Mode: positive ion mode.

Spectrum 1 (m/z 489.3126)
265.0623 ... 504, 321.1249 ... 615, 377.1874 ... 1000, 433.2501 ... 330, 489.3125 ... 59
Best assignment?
C29H46O4P+; most likely C29H45O4P as [M+H]+. No structure assigned. Class: Organic phosphoric acids and derivatives. Estimated probability 0.95. Elutes at 717 s.
Peak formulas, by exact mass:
m/z 265.0623 C13H14O4P+
m/z 321.1249 C17H22O4P+
m/z 377.1874 C21H30O4P+
m/z 433.2501 C25H38O4P+ (C4H8 lost)
m/z 489.3125 precursor
Structure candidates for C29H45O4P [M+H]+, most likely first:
bis(2,4-ditert-butylphenyl) methyl phosphate, COP(=O)(Oc1ccc(C(C)(C)C)cc1C(C)(C)C)Oc1ccc(C(C)(C)C)cc1C(C)(C)C: 0.30
Cc1cc(C(C)(C)C)c(OP(=O)(O)Oc2ccc(C(C)(C)C)cc2C(C)(C)C)c(C(C)(C)C)c1 (in silico): 0.08
something else: 0.62

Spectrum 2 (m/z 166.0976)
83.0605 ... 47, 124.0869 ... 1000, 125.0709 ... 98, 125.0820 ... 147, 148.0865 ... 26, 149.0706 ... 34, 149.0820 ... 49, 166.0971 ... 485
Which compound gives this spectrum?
C8H12N3O+; most likely C8H11N3O as [M+H]+. No structure assigned. Estimated probability 0.88. Elutes at 732 s.
Peak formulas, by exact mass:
m/z 83.0605 C4H7N2+ (C4H5NO lost)
m/z 124.0869 C6H10N3+ (C2H2O lost)
m/z 125.0709 C6H9N2O+ (C2H3N lost)
m/z 166.0971 precursor
Structure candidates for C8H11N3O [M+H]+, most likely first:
N-(2,5-dimethylpyrimidin-4-yl)acetamide, CC(=O)Nc1nc(C)ncc1C (in silico): 0.09
CC(=O)Nc1cnc(C)nc1C (in silico): 0.04
CC(=O)Nc1nc(C)cnc1C (in silico): 0.04
something else: 0.83

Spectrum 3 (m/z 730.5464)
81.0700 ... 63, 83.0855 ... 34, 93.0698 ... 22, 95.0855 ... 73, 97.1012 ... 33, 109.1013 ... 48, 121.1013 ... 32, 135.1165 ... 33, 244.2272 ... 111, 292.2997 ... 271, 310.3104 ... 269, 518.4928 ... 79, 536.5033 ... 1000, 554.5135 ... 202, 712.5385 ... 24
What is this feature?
C40H76NO10+; most likely C40H75NO10 as [M+H]+. No structure assigned. Class: Sphingolipids. Estimated probability 0.98. Elutes at 729 s.
Peak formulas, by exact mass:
m/z 81.0700 C6H9+
m/z 95.0855 C7H11+
m/z 109.1013 C8H13+
m/z 244.2272 C14H30NO2+
m/z 292.2997 C20H38N+
m/z 310.3104 C20H40NO+
m/z 518.4928 C34H64NO2+
m/z 536.5033 C34H66NO3+
m/z 554.5135 C34H68NO4+
Structure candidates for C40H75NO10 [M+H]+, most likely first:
CCCCCCC=CCCCCCCCCCC(O)C(COC1OC(C(=O)O)C(O)C(O)C1O)NC(=O)C(O)CCCCCCCCCCCC: 0.45
something else: 0.55

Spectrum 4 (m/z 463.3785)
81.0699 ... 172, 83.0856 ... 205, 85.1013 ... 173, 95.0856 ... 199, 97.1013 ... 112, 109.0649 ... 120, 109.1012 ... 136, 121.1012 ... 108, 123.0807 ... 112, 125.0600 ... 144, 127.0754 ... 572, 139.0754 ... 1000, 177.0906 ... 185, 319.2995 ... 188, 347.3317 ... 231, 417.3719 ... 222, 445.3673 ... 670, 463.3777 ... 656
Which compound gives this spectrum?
The ion is C29H51O4+. Estimated probability 0.99. Elutes at 730 s.
Peak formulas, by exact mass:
m/z 81.0699 C6H9+
m/z 83.0856 C6H11+
m/z 85.1013 C6H13+
m/z 95.0856 C7H11+
m/z 97.1013 C7H13+
m/z 109.0649 C7H9O+
m/z 109.1012 C8H13+
m/z 123.0807 C8H11O+
m/z 125.0600 C7H9O2+
m/z 127.0754 C7H11O2+
m/z 139.0754 C8H11O2+
m/z 177.0906 C11H13O2+
m/z 319.2995 C22H39O+
m/z 347.3317 C24H43O+
m/z 417.3719 C28H49O2+ (CH2O2 lost)
m/z 445.3673 C29H49O3+ (H2O lost)
m/z 463.3777 precursor

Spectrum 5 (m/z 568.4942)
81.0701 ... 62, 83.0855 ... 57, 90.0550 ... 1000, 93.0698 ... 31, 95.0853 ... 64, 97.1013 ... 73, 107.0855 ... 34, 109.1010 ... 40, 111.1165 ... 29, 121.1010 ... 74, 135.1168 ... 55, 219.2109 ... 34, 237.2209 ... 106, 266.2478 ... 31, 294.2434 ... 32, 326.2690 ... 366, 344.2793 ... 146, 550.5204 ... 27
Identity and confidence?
The ion is C34H66NO5+. Class: Carboxylic acids and derivatives. Estimated probability 1.00. Elutes at 740 s.
Peak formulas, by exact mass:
m/z 81.0701 C6H9+
m/z 83.0855 C6H11+
m/z 90.0550 C3H8NO2+
m/z 95.0853 C7H11+
m/z 97.1013 C7H13+
m/z 135.1168 C10H15+
m/z 237.2209 C16H29O+
m/z 326.2690 C19H36NO3+
m/z 344.2793 C19H38NO4+

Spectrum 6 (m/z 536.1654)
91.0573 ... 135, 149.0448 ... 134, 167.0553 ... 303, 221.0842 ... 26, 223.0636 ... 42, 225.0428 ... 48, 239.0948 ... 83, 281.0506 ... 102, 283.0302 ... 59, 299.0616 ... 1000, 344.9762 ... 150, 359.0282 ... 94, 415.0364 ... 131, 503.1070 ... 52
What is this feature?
No confident match or formula. Elutes at 725 s.

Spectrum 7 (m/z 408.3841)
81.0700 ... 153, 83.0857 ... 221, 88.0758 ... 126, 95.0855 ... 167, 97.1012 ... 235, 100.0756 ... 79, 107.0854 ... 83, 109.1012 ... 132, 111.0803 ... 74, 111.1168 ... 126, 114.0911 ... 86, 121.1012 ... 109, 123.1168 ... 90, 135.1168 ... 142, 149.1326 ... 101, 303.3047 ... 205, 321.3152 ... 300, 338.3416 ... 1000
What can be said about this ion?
The ion is C26H50NO2+. Estimated probability 0.95. Elutes at 755 s.
Peak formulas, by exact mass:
m/z 81.0700 C6H9+
m/z 83.0857 C6H11+
m/z 88.0758 C4H10NO+
m/z 95.0855 C7H11+
m/z 97.1012 C7H13+
m/z 100.0756 C5H10NO+
m/z 107.0854 C8H11+
m/z 109.1012 C8H13+
m/z 111.0803 C7H11O+
m/z 111.1168 C8H15+
m/z 114.0911 C6H12NO+
m/z 123.1168 C9H15+
m/z 135.1168 C10H15+
m/z 149.1326 C11H17+
m/z 303.3047 C22H39+
m/z 321.3152 C22H41O+ (C4H9NO lost)
m/z 338.3416 C22H44NO+ (C4H6O lost)

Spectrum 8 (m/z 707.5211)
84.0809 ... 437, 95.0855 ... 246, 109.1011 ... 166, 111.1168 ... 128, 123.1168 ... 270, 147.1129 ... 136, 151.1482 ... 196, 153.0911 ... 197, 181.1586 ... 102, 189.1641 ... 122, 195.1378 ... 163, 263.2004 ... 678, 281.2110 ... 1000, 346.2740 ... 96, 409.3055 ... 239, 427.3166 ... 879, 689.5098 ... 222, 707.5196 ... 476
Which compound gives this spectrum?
C40H71N2O8+; most likely C40H70N2O8 as [M+H]+. No structure assigned. Estimated probability 0.82. Elutes at 742 s.
Peak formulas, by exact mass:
m/z 84.0809 C5H10N+
m/z 95.0855 C7H11+
m/z 109.1011 C8H13+
m/z 111.1168 C8H15+
m/z 123.1168 C9H15+
m/z 147.1129 C6H15N2O2+
m/z 151.1482 C11H19+
m/z 153.0911 C9H13O2+
m/z 181.1586 C12H21O+
m/z 189.1641 C14H21+
m/z 195.1378 C12H19O2+
m/z 263.2004 C17H27O2+
m/z 281.2110 C17H29O3+
m/z 346.2740 C22H36NO2+
m/z 409.3055 C23H41N2O4+
m/z 427.3166 C23H43N2O5+
m/z 689.5098 C40H69N2O7+ (H2O lost)
m/z 707.5196 precursor

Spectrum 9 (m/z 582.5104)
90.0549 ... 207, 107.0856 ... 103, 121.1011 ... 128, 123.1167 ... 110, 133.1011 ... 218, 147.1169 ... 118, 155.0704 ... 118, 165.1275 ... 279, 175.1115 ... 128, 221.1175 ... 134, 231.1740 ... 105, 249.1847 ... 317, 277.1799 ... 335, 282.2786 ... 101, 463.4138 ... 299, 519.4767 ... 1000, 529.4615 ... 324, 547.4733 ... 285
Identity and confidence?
The ion is C35H68NO5+. Estimated probability 0.97. Elutes at 736 s.
Peak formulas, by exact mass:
m/z 107.0856 C8H11+
m/z 123.1167 C9H15+
m/z 147.1169 C11H15+
m/z 155.0704 C8H11O3+
m/z 165.1275 C11H17O+
m/z 175.1115 C12H15O+
m/z 221.1175 C13H17O3+
m/z 231.1740 C16H23O+
m/z 249.1847 C16H25O2+
m/z 277.1799 C17H25O3+
m/z 282.2786 C18H36NO+
m/z 463.4138 C30H55O3+
m/z 519.4767 C34H63O3+ (CH5NO2 lost)
m/z 529.4615 C35H61O3+ (2 H2O + NH3 lost)
m/z 547.4733 C35H63O4+ (H2O + NH3 lost)

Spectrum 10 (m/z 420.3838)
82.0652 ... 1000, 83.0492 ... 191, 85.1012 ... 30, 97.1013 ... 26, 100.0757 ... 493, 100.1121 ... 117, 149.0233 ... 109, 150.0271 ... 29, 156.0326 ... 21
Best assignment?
The ion is C27H50NO2+. Estimated probability 0.94. Elutes at 747 s.
Peak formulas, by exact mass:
m/z 82.0652 C5H8N+
m/z 83.0492 C5H7O+
m/z 100.0757 C5H10NO+
m/z 100.1121 C6H14N+

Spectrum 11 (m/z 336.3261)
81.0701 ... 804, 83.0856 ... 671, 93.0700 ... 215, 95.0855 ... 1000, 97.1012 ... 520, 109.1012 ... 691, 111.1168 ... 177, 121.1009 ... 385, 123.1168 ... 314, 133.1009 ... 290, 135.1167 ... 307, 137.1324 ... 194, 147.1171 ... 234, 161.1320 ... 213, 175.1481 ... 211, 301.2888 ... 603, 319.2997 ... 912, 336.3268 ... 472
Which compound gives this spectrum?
The ion is C22H42NO+. Estimated probability 0.99. Elutes at 718 s.
Peak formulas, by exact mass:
m/z 81.0701 C6H9+
m/z 83.0856 C6H11+
m/z 93.0700 C7H9+
m/z 95.0855 C7H11+
m/z 97.1012 C7H13+
m/z 109.1012 C8H13+
m/z 111.1168 C8H15+
m/z 123.1168 C9H15+
m/z 135.1167 C10H15+
m/z 137.1324 C10H17+
m/z 147.1171 C11H15+
m/z 161.1320 C12H17+
m/z 175.1481 C13H19+
m/z 301.2888 C22H37+ (H2O + NH3 lost)
m/z 319.2997 C22H39O+ (NH3 lost)
m/z 336.3268 precursor

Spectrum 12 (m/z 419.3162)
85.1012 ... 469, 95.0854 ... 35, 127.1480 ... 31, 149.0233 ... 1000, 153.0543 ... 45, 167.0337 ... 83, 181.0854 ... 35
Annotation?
The ion is C26H43O4+. Class: Benzene and substituted derivatives. Estimated probability 1.00. Elutes at 737 s.
Peak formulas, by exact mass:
m/z 85.1012 C6H13+
m/z 149.0233 C8H5O3+
m/z 153.0543 C8H9O3+
m/z 167.0337 C8H7O4+

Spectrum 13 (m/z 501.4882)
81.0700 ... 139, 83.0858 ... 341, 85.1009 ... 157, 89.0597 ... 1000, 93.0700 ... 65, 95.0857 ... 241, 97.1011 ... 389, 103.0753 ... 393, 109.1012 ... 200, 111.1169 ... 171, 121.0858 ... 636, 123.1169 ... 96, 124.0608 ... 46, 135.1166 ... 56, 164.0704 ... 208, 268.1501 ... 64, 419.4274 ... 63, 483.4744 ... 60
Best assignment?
The ion is C31H65O4+. Estimated probability 0.96. Elutes at 735 s.
Peak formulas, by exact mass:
m/z 81.0700 C6H9+
m/z 83.0858 C6H11+
m/z 85.1009 C6H13+
m/z 93.0700 C7H9+
m/z 95.0857 C7H11+
m/z 97.1011 C7H13+
m/z 103.0753 C5H11O2+
m/z 109.1012 C8H13+
m/z 111.1169 C8H15+
m/z 123.1169 C9H15+
m/z 135.1166 C10H15+

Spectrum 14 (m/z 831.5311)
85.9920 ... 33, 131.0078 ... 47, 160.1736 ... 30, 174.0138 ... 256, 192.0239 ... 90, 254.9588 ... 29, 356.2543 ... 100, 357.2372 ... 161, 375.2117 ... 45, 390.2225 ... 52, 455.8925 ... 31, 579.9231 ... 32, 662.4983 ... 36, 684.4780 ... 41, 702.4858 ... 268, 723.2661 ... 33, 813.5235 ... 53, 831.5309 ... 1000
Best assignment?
Unassigned. Elutes at 751 s.

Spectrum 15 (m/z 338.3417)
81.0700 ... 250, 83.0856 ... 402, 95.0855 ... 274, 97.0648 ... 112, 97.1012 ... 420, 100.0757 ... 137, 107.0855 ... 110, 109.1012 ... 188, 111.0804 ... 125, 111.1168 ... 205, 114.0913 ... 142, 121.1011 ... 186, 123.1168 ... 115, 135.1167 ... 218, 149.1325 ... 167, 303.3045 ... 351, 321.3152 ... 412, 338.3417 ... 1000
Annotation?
The ion is C22H44NO+. Class: Fatty Acyls. Possibly formed in the source. Estimated probability 1.00. Elutes at 752 s.
Peak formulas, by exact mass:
m/z 81.0700 C6H9+
m/z 83.0856 C6H11+
m/z 95.0855 C7H11+
m/z 97.0648 C6H9O+
m/z 97.1012 C7H13+
m/z 100.0757 C5H10NO+
m/z 107.0855 C8H11+
m/z 109.1012 C8H13+
m/z 111.0804 C7H11O+
m/z 111.1168 C8H15+
m/z 114.0913 C6H12NO+
m/z 123.1168 C9H15+
m/z 135.1167 C10H15+
m/z 149.1325 C11H17+
m/z 303.3045 C22H39+ (H2O + NH3 lost)
m/z 321.3152 C22H41O+ (NH3 lost)
m/z 338.3417 precursor

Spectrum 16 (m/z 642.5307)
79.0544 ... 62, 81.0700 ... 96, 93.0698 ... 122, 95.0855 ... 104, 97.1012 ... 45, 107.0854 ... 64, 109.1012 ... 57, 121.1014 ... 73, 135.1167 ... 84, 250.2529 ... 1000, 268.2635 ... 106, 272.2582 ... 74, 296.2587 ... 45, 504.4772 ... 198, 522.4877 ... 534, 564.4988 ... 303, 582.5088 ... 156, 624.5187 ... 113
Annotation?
C37H72NO7+; most likely C37H71NO7 as [M+H]+. No structure assigned. Estimated probability 0.99. Elutes at 724 s.
Peak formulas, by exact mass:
m/z 79.0544 C6H7+
m/z 81.0700 C6H9+
m/z 93.0698 C7H9+
m/z 95.0855 C7H11+
m/z 97.1012 C7H13+
m/z 107.0854 C8H11+
m/z 109.1012 C8H13+
m/z 135.1167 C10H15+
m/z 250.2529 C17H32N+
m/z 268.2635 C17H34NO+
m/z 272.2582 C16H34NO2+
m/z 296.2587 C18H34NO2+
m/z 504.4772 C33H62NO2+
m/z 522.4877 C33H64NO3+
m/z 564.4988 C35H66NO4+ (C2H6O3 lost)
m/z 582.5088 C35H68NO5+ (C2H4O2 lost)
m/z 624.5187 C37H70NO6+ (H2O lost)

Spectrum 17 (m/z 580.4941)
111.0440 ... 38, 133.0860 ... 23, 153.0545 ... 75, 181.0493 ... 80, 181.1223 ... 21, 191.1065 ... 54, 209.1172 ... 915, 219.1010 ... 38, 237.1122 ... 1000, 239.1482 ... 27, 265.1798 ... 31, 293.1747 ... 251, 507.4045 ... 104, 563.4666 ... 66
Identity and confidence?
C35H66NO5+; most likely C35H62O5 as [M+NH4]+. No structure assigned. Estimated probability 0.86. Elutes at 727 s.
Peak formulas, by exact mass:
m/z 153.0545 C8H9O3+
m/z 181.0493 C9H9O4+
m/z 191.1065 C12H15O2+
m/z 209.1172 C12H17O3+
m/z 237.1122 C13H17O4+
m/z 293.1747 C17H25O4+
m/z 507.4045 C31H55O5+ (C4H11N lost)
m/z 563.4666 C35H63O5+ (NH3 lost)

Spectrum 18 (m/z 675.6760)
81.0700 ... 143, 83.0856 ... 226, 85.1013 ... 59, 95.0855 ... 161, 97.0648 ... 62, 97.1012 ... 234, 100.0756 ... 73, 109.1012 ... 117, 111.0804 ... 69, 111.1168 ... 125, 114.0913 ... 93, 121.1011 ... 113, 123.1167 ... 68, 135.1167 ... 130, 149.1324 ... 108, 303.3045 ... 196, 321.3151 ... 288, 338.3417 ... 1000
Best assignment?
The ion is C44H87N2O2+. Class: Fatty Acyls. Estimated probability 0.99. Elutes at 749 s.
Peak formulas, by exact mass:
m/z 81.0700 C6H9+
m/z 83.0856 C6H11+
m/z 85.1013 C6H13+
m/z 95.0855 C7H11+
m/z 97.0648 C6H9O+
m/z 97.1012 C7H13+
m/z 100.0756 C5H10NO+
m/z 109.1012 C8H13+
m/z 111.0804 C7H11O+
m/z 111.1168 C8H15+
m/z 114.0913 C6H12NO+
m/z 123.1167 C9H15+
m/z 135.1167 C10H15+
m/z 149.1324 C11H17+
m/z 303.3045 C22H39+
m/z 321.3151 C22H41O+
m/z 338.3417 C22H44NO+

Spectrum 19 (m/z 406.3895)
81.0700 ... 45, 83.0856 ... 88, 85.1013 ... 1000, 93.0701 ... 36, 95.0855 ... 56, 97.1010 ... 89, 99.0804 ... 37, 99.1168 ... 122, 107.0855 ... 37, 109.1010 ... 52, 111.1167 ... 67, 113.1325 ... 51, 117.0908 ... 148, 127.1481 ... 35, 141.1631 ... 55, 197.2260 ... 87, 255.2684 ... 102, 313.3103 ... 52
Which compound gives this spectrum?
C23H52NO4+; most likely C23H48O4 as [M+NH4]+. No structure assigned. Estimated probability 0.94. Elutes at 739 s.
Peak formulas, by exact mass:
m/z 81.0700 C6H9+
m/z 83.0856 C6H11+
m/z 85.1013 C6H13+
m/z 95.0855 C7H11+
m/z 97.1010 C7H13+
m/z 99.1168 C7H15+
m/z 109.1010 C8H13+
m/z 111.1167 C8H15+
m/z 113.1325 C8H17+
m/z 117.0908 C6H13O2+
m/z 141.1631 C10H21+
m/z 197.2260 C14H29+
m/z 313.3103 C20H41O2+ (C3H11NO2 lost)
Structure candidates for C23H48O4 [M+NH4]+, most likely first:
CCCCCCCCCCCCCCOCC(C)OCC(C)OCC(C)O: 0.23
2-[2-(2-tetradecoxypropoxy)propoxy]propan-1-ol, CCCCCCCCCCCCCCOC(C)COC(C)COC(C)CO: 0.03
something else: 0.74

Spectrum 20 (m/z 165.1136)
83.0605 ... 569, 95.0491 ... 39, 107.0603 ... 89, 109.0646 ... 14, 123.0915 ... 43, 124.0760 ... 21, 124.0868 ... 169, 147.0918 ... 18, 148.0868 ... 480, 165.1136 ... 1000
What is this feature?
The ion is C8H13N4+. Estimated probability 1.00. Elutes at 754 s.
Peak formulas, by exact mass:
m/z 83.0605 C4H7N2+ (C4H6N2 lost)
m/z 107.0603 C6H7N2+ (C2H6N2 lost)
m/z 123.0915 C7H11N2+ (CH2N2 lost)
m/z 124.0868 C6H10N3+ (C2H3N lost)
m/z 148.0868 C8H10N3+ (NH3 lost)
m/z 165.1136 precursor

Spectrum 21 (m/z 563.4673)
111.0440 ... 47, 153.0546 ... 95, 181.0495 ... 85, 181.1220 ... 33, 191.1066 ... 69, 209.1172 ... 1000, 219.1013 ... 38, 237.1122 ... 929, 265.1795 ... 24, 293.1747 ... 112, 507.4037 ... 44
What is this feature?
The ion is C35H63O5+. Estimated probability 0.98. Elutes at 728 s.
Peak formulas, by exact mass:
m/z 111.0440 C6H7O2+
m/z 153.0546 C8H9O3+
m/z 181.0495 C9H9O4+
m/z 191.1066 C12H15O2+
m/z 209.1172 C12H17O3+
m/z 237.1122 C13H17O4+
m/z 293.1747 C17H25O4+
m/z 507.4037 C31H55O5+ (C4H8 lost)

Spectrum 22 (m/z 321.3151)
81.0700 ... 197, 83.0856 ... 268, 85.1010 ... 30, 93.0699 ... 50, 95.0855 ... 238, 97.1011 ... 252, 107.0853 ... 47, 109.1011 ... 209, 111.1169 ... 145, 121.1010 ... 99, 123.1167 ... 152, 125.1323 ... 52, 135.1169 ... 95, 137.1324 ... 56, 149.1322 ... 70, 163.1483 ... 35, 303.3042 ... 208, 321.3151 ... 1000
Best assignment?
The ion is C22H41O+. Class: Fatty Acyls. Possibly formed in the source. Estimated probability 1.00. Elutes at 748 s.
Peak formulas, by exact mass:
m/z 81.0700 C6H9+
m/z 83.0856 C6H11+
m/z 85.1010 C6H13+
m/z 93.0699 C7H9+
m/z 95.0855 C7H11+
m/z 97.1011 C7H13+
m/z 107.0853 C8H11+
m/z 109.1011 C8H13+
m/z 111.1169 C8H15+
m/z 123.1167 C9H15+
m/z 125.1323 C9H17+
m/z 135.1169 C10H15+
m/z 137.1324 C10H17+
m/z 149.1322 C11H17+
m/z 163.1483 C12H19+
m/z 303.3042 C22H39+ (H2O lost)
m/z 321.3151 precursor

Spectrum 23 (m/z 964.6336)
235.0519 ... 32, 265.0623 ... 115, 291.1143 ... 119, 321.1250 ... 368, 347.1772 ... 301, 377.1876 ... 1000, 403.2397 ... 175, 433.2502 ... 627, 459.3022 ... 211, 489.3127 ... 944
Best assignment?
Unassigned. Elutes at 717 s.

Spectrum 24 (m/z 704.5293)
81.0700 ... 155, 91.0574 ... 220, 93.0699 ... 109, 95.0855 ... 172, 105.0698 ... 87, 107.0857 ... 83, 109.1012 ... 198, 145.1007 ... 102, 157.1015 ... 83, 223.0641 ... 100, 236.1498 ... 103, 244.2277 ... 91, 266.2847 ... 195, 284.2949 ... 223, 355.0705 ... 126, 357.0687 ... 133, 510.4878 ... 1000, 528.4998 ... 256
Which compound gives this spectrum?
C38H74NO10+; most likely C38H73NO10 as [M+H]+. No structure assigned. Class: Sphingolipids. Estimated probability 0.92. Elutes at 731 s.
Peak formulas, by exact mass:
m/z 81.0700 C6H9+
m/z 93.0699 C7H9+
m/z 95.0855 C7H11+
m/z 105.0698 C8H9+
m/z 107.0857 C8H11+
m/z 109.1012 C8H13+
m/z 145.1007 C11H13+
m/z 157.1015 C12H13+
m/z 236.1498 C10H22NO5+
m/z 244.2277 C14H30NO2+
m/z 266.2847 C18H36N+
m/z 284.2949 C18H38NO+
m/z 510.4878 C32H64NO3+
m/z 528.4998 C32H66NO4+
Structure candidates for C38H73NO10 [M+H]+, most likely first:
Alpha-Galactouronosylceramide II, CCCCCCCCCCCCCCCC(O)C(COC1OC(C(=O)O)C(O)C(O)C1O)NC(=O)C(O)CCCCCCCCCCCC: 0.52
something else: 0.48

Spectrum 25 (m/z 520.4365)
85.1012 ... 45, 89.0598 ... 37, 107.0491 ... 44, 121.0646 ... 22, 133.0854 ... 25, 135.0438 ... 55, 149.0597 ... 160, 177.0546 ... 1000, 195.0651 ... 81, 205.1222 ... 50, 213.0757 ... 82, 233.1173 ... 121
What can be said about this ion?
C32H58NO4+; most likely C32H54O4 as [M+NH4]+. No structure assigned. Estimated probability 0.93. Elutes at 767 s.
Peak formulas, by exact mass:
m/z 85.1012 C6H13+
m/z 107.0491 C7H7O+
m/z 135.0438 C8H7O2+
m/z 149.0597 C9H9O2+
m/z 177.0546 C10H9O3+
m/z 195.0651 C10H11O4+
m/z 205.1222 C13H17O2+
m/z 233.1173 C14H17O3+

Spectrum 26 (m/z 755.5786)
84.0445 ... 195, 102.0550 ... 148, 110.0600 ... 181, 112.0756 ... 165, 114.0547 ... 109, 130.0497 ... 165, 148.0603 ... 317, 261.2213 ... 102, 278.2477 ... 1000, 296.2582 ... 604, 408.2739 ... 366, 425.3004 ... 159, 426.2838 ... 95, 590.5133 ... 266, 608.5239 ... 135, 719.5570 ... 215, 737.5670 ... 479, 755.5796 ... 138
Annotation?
C42H79N2O9+ fits the precursor and fragments; [M+H]+ of C42H78N2O9. Structure not assigned. Elutes at 755 s.
Peak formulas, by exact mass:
m/z 84.0445 C4H6NO+
m/z 102.0550 C4H8NO2+
m/z 110.0600 C6H8NO+
m/z 112.0756 C6H10NO+
m/z 114.0547 C5H8NO2+
m/z 130.0497 C5H8NO3+
m/z 148.0603 C5H10NO4+
m/z 261.2213 C18H29O+
m/z 278.2477 C18H32NO+
m/z 296.2582 C18H34NO2+
m/z 408.2739 C23H38NO5+
m/z 425.3004 C23H41N2O5+
m/z 426.2838 C23H40NO6+
m/z 590.5133 C37H68NO4+
m/z 608.5239 C37H70NO5+
m/z 719.5570 C42H75N2O7+ (2 H2O lost)
m/z 737.5670 C42H77N2O8+ (H2O lost)
m/z 755.5796 precursor

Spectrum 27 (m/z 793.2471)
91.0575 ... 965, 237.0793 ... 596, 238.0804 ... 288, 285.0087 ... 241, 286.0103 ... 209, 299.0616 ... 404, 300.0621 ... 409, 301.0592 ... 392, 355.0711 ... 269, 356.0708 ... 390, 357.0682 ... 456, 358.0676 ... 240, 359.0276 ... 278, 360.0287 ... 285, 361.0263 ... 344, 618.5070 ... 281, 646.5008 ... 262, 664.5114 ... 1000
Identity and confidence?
No annotation. Elutes at 773 s.

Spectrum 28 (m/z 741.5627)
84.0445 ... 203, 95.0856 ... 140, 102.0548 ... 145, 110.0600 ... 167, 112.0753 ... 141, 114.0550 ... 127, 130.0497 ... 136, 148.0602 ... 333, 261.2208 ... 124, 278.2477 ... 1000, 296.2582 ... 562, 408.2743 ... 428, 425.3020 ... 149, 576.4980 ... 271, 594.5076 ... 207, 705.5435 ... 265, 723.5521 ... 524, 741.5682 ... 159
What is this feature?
Ion formula probably C41H77N2O9+. Estimated probability 0.65. Elutes at 723 s.
Peak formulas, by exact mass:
m/z 84.0445 C4H6NO+
m/z 95.0856 C7H11+
m/z 102.0548 C4H8NO2+
m/z 110.0600 C6H8NO+
m/z 112.0753 C6H10NO+
m/z 114.0550 C5H8NO2+
m/z 130.0497 C5H8NO3+
m/z 148.0602 C5H10NO4+
m/z 261.2208 C18H29O+
m/z 278.2477 C18H32NO+
m/z 296.2582 C18H34NO2+
m/z 408.2743 C23H38NO5+
m/z 425.3020 C23H41N2O5+
m/z 576.4980 C36H66NO4+
m/z 594.5076 C36H68NO5+
m/z 723.5521 C41H75N2O8+ (H2O lost)
m/z 741.5682 precursor

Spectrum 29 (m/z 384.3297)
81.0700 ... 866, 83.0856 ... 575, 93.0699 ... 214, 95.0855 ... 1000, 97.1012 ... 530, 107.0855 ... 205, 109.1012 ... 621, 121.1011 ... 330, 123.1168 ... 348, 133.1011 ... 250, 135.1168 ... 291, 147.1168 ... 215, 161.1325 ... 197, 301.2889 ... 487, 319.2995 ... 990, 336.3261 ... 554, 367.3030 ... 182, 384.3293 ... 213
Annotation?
C23H46NOS+; most likely C23H45NOS as [M+H]+. No structure assigned. Estimated probability 0.85. Elutes at 716 s.
Peak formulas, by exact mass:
m/z 81.0700 C6H9+
m/z 83.0856 C6H11+
m/z 93.0699 C7H9+
m/z 95.0855 C7H11+
m/z 97.1012 C7H13+
m/z 107.0855 C8H11+
m/z 109.1012 C8H13+
m/z 123.1168 C9H15+
m/z 135.1168 C10H15+
m/z 147.1168 C11H15+
m/z 161.1325 C12H17+
m/z 301.2889 C22H37+ (CH9NOS lost)
m/z 319.2995 C22H39O+ (CH7NS lost)
m/z 336.3261 C22H42NO+ (CH4S lost)
m/z 367.3030 C23H43OS+ (NH3 lost)
m/z 384.3293 precursor

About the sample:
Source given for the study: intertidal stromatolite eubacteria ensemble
Instrument: Q Exactive
Sample metadata: material: pool water (dissolved organic matter); method: C18 reverse phase, positive ESI, Q Exactive; site: S8; extract: methanol (100%); setting: stromatolite barrage pool
Data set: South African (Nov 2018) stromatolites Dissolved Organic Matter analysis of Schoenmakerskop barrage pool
